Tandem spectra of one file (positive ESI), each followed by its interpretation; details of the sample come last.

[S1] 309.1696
strong (>30%): 119.085 [C9H11+] 161.132 [C12H17+] 185.132 [C14H17+] 203.143 [C14H19O+] 175.148 [C13H19+] 93.070 [C7H9+] 277.216 67.055 [C5H7+] 81.070 [C6H9+] 107.085 [C8H11+] 105.070 [C8H9+] 95.085 [C7H11+] 133.101 109.101 [C8H13+] 91.054 [C7H7+] 121.101 125.096 135.117 79.054 [C6H7+] 159.117 [C12H15+]
medium (5-30%): 147.117 143.085 97.101 [C7H13+] 309.170 [C17H25O5+ (precursor)] 131.085 [C10H11+] 85.065 [C5H9O+] 157.101 [C12H13+] 83.086 [C6H11+] 69.070 [C5H9+] 57.070 [C4H9+] 149.132 [C11H17+] 117.070 [C9H9+] 291.195 129.070 99.080 55.055 [C4H7+]
Annotation: Level 3: related to the [M+H]+ ion of 1,5,9-trihydroxy-5,7,7-trimethyl-4,5a,6,8,8a,9-hexahydro-1H-azuleno[5,6-c]furan-3-one, CC1(C)CC2C(O)C3=C(CC(C)(O)C2C1)C(=O)OC3O, with +C2H2 (+26.0157 Da). Formula C17H24O5, [M+H]+. The scaffold is a hypothesis. Retention 5.7 min.

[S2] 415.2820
strong (>30%): 415.282 [C24H40NaO4+ (precursor)] 119.086 [C9H11+]
medium (5-30%): 397.326 397.270 [C24H38NaO3+ loss of H2O] 272.210
weak (<5%): 271.206 [C19H27O+] 255.211 [C19H27+] 161.132 [C12H17+] 109.101 [C8H13+] 95.086 [C7H11+] 254.198 107.086 [C8H11+] 253.196 273.222 [C19H29O+] 70.065 81.070 [C6H9+] 147.117 121.101 145.101 [C11H13+] 159.117 [C12H15+] 114.091 213.163 [C16H21+] 133.101 135.117 69.070 [C5H9+] 157.101 [C12H13+] 105.070 149.133 173.132 126.128 215.179 162.136 127.112 187.148 123.117 199.148
Annotation: Likely formula C24H40O4 ([M+Na]+, ion C24H40NaO4+). Class: Steroids and steroid derivatives. Confidence 0.98. Retention 5.4 min.
Possible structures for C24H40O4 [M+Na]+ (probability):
- CC(=O)C1C(C(CO)CO)CC2C3CCC4CC(O)CCC4(C)C3CCC21C (8%)
- CC(CCC(=O)O)C1CCC2C3CCC4CC(O)CCC4(C)C3C(O)CC12C (5%)
- Deoxycholic acid, CC(CCC(=O)O)C1CCC2C3CCC4CC(O)CCC4(C)C3CC(O)C12C (3%)
- ChenoDeoxyCholic acid, CC(CCC(=O)O)C1CCC2C3C(O)CC4CC(O)CCC4(C)C3CCC12C (3%)
- something else (81%)

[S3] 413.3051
strong (>30%): 413.309 [C27H41O3+ (precursor)] 395.294 95.086 [C7H11+] 147.117 121.101 109.101 [C8H13+] 201.164 [C15H21+] 107.085 [C8H11+] 133.101 145.101 [C11H13+] 135.117 159.117 [C12H15+] 189.163 [C14H21+] 81.070 [C6H9+]
medium (5-30%): 223.133 [C13H19O3+] 205.123 [C13H17O2+] 161.132 [C12H17+] 187.147 [C14H19+] 99.044 [C5H7O2+] 199.148 119.086 [C9H11+] 157.101 173.132 [C13H17+] 105.070 [C8H9+] 149.133 [C11H17+] 155.010 203.179 [C15H23+] 215.179 93.070 [C7H9+] 163.148 [C12H19+] 253.195 213.164 171.117 69.070 271.205 [C19H27O+] 131.086 [C10H11+]
Annotation: Level 3: related to the [M+H-2H2O]+ ion of Obeticholic acid, CCC1C(O)C2C3CCC(C(C)CCC(=O)O)C3(C)CCC2C2(C)CCC(O)CC12, with +CO (+27.9949 Da). That gives C27H41O3+. The scaffold is a hypothesis. Retention 5.2 min.

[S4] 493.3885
strong (>30%): 143.107 [C8H15O2+] 457.368 [C30H49O3+ loss of 2 H2O] 121.101 189.164 [C14H21+] 125.096 [C8H13O+] 95.086 [C7H11+] 107.085 [C8H11+] 207.175 [C14H23O+] 147.117 109.101 [C8H13+] 439.356 [C30H47O2+ loss of 3 H2O] 135.117 283.242 231.175 [C16H23O+]
medium (5-30%): 119.085 [C9H11+] 161.132 [C12H17+] 127.075 191.179 [C14H23+] 187.149 [C14H19+] 159.117 [C12H15+] 123.117 [C9H15+] 421.346 [C30H45O+ loss of H8O4] 133.101 81.070 [C6H9+] 145.101 [C11H13+] 243.211 301.253 99.080 [C6H11O+] 203.180 [C15H23+] 141.091 149.132 [C11H17+] 173.133 [C13H17+] 163.148 [C12H19+] 151.112 [C10H15O+] 249.185 [C16H25O2+] 201.163 [C15H21+]
Annotation: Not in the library, but it fragments like Panaxatriol (CC1(C)CCCC(C)(C2CCC3(C)C2C(O)CC2C4(C)CCC(O)C(C)(C)C4C(O)CC23C)O1) offset by +15.9949 = +O. That gives C30H52O5 ([M+H]+). The link is tentative. Retention 5.6 min.

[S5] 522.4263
strong (>30%): 224.201 [C14H26NO+] 522.426 [C30H56N3O4+ (precursor)]
medium (5-30%): 167.143 [C11H19O+]
weak (<5%): 282.205 504.417 69.034 295.274 83.086 147.117 112.112 107.086 129.139 356.289 81.070 339.263 165.127 377.838 72.081 338.870 395.837 271.927 390.184 93.069 94.959 69.061 54.892
Annotation: Tentative composition C30H56N3O4+. Another ion of the same compound would help confirm this. Confidence 0.56. Retention 5.2 min.

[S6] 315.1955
strong (>30%): 315.195 [C20H27O3+ (precursor)] 269.190 [C19H25O+ loss of CH2O2]
medium (5-30%): 241.195 131.085 [C10H11+] 251.179 [C19H23+ loss of CH2O2 + H2O] 300.064 133.101 107.085 [C8H11+] 95.085 [C7H11+] 105.070 [C8H9+] 159.117 [C12H15+] 121.101 109.101 [C8H13+] 173.132 [C13H17+] 147.117 161.132 [C12H17+] 297.185 [C20H25O2+ loss of H2O] 81.070 [C6H9+] 145.101 [C11H13+] 91.054 [C7H7+] 119.085 [C9H11+] 292.179 135.117 213.164 [C16H21+] 185.133 [C14H17+] 85.065 161.096 [C11H13O+] 79.054 [C6H7+]
weak (<5%): 171.116 [C13H15+] 157.102 [C12H13+] 149.132 [C11H17+] 297.221 93.070 [C7H9+] 187.112 [C13H15O+] 143.085 [C11H11+] 175.148
Annotation: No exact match. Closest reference: a known compound, C=C1CCC2C(C)(C(=O)O)CCCC2(C)C1CCC(=CCO)CO ([M+H-H2O]+ 319.2268), shifted by -4.0313 (-H4). That gives C20H27O3+. The link is tentative. Retention 5.1 min.

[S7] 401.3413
strong (>30%): 401.345 [C27H45O2+ (precursor)] 273.221 [C19H29O+] 81.070 [C6H9+] 135.117 383.332 [C27H43O+ loss of H2O] 255.210 [C19H27+] 99.080 95.085 [C7H11+] 109.101 [C8H13+] 215.179 [C16H23+] 147.117 257.226 161.133 [C12H17+] 69.070 [C5H9+]
medium (5-30%): 107.086 [C8H11+] 133.101 159.117 [C12H15+] 121.101 241.196 [C18H25+] 187.148 [C14H19+] 149.132 [C11H17+] 145.101 [C11H13+] 153.128 105.070 [C8H9+] 93.070 [C7H9+] 127.112 [C8H15O+] 85.065 119.085 [C9H11+] 175.148 [C13H19+] 83.086 173.133 [C13H17+] 275.237 123.117 [C9H15+] 131.086 201.163 [C15H21+] 67.055
Annotation: Formula C27H44O2, ion [M+H]+. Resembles 24-oxocholesterol (LMST01010133) (C1CC(O)CC2=CCC3C(CCC4(C)C(C(C)CCC(=O)C(C)C)CCC34)C12C) but not peak for peak; possibly an isomer. Belongs to Steroids and steroid derivatives. Retention 5.5 min.

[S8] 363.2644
strong (>30%): 84.081 [C5H10N+]
medium (5-30%): 317.259 [C20H33N2O+ loss of CH2O2] 363.264 [C21H35N2O3+ (precursor)]
weak (<5%): 82.065 234.185 69.070 261.196 249.196 295.202 95.086 96.044 307.202 282.221 300.232 81.070
Annotation: The ion is C21H35N2O3+. Confidence 1.00. Retention 4.8 min.

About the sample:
Source given for the study: environmental samples
MS platform: Q Exactive
Preparation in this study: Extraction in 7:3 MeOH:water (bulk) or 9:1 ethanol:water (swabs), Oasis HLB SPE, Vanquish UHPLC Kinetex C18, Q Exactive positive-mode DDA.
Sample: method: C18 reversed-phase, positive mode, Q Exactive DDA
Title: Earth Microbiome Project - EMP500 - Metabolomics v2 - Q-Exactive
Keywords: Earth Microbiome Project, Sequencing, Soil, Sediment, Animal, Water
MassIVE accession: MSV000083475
